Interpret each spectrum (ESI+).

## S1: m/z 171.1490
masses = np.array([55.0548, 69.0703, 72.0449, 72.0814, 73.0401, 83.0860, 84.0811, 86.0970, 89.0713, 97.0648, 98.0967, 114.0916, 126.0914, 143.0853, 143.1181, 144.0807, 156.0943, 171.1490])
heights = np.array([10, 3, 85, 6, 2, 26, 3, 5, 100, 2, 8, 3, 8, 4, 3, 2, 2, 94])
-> Likely formula C9H18N2O ([M+H]+, ion C9H19N2O+). (p = 0.94). Observed at 2.7 min.
Possible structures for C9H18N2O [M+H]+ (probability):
- 38% 3-Cyclohexyl-1,1-dimethylurea, CN(C)C(=O)NC1CCCCC1
- 62% something else
Fragment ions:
- 55.0548 C4H7+
- 72.0449 C3H6NO+ (loss of C6H13N)
- 72.0814 C4H10N+ (loss of C5H9NO)
- 83.0860 C6H11+ (loss of C3H8N2O)
- 86.0970 C5H12N+ (loss of C4H7NO)
- 89.0713 C3H9N2O+ (loss of C6H10)
- 98.0967 C6H12N+ (loss of C3H7NO)
- 126.0914 C7H12NO+ (loss of C2H7N)
- 171.1490 C9H19N2O+ precursor

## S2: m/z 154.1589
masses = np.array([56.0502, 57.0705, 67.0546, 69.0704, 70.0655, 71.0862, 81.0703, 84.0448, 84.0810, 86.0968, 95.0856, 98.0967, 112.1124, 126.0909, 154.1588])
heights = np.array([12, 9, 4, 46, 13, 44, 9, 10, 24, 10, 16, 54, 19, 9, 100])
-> The ion is C10H20N+. (p = 1.00). Observed at 2.8 min.
Fragment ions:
- 56.0502 C3H6N+ (loss of C7H14)
- 57.0705 C4H9+ (loss of C6H11N)
- 67.0546 C5H7+ (loss of C5H13N)
- 69.0704 C5H9+ (loss of C5H11N)
- 70.0655 C4H8N+ (loss of C6H12)
- 71.0862 C5H11+ (loss of C5H9N)
- 81.0703 C6H9+ (loss of C4H11N)
- 84.0810 C5H10N+ (loss of C5H10)
- 86.0968 C5H12N+ (loss of C5H8)
- 95.0856 C7H11+ (loss of C3H9N)
- 98.0967 C6H12N+ (loss of C4H8)
- 112.1124 C7H14N+ (loss of C3H6)
- 154.1588 C10H20N+ precursor

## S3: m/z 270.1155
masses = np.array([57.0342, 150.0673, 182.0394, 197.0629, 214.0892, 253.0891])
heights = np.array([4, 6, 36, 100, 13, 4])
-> Likely formula C13H19NO3S ([M+H]+, ion C13H20NO3S+). (p = 0.99). Observed at 2.8 min.
Fragment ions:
- 182.0394 C9H10O2S+•
- 197.0629 C10H13O2S+ (loss of C3H7NO)
- 214.0892 C10H16NO2S+ (loss of C3H4O)
- 253.0891 C13H17O3S+ (loss of NH3)

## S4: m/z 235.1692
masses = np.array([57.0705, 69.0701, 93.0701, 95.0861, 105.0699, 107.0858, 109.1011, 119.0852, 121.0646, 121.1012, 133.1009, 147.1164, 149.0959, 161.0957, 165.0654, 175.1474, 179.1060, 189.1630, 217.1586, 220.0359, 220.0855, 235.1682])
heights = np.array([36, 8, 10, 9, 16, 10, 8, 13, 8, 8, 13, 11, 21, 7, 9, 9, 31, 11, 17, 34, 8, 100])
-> The ion is C15H23O2+. (p = 1.00). Observed at 2.8 min.
Fragment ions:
- 57.0705 C4H9+
- 69.0701 C5H9+
- 93.0701 C7H9+
- 95.0861 C7H11+
- 105.0699 C8H9+
- 107.0858 C8H11+
- 109.1011 C8H13+
- 119.0852 C9H11+
- 121.0646 C8H9O+
- 121.1012 C9H13+
- 133.1009 C10H13+
- 147.1164 C11H15+ (loss of C4H8O2)
- 149.0959 C10H13O+ (loss of C5H10O)
- 161.0957 C11H13O+ (loss of C4H10O)
- 175.1474 C13H19+ (loss of C2H4O2)
- 179.1060 C11H15O2+ (loss of C4H8)
- 189.1630 C14H21+ (loss of CH2O2)
- 217.1586 C15H21O+ (loss of H2O)
- 235.1682 C15H23O2+ precursor

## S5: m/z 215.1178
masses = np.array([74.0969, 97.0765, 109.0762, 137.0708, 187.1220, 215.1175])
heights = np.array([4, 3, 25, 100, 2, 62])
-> Likely formula C13H14N2O ([M+H]+, ion C13H15N2O+). (p = 0.91). Observed at 2.8 min.
Possible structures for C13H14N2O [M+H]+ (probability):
- 13% Butrepyrazinone, Cc1nc(Cc2ccccc2)c(=O)[nH]c1C
- 87% something else
Fragment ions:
- 109.0762 C6H9N2+
- 137.0708 C7H9N2O+ (loss of C6H6)
- 215.1175 C13H15N2O+ precursor

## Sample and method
Organism: Streptomyces sp.
MS platform: Q Exactive HF
Project: Tuebingen Natural Product discover Class
Repository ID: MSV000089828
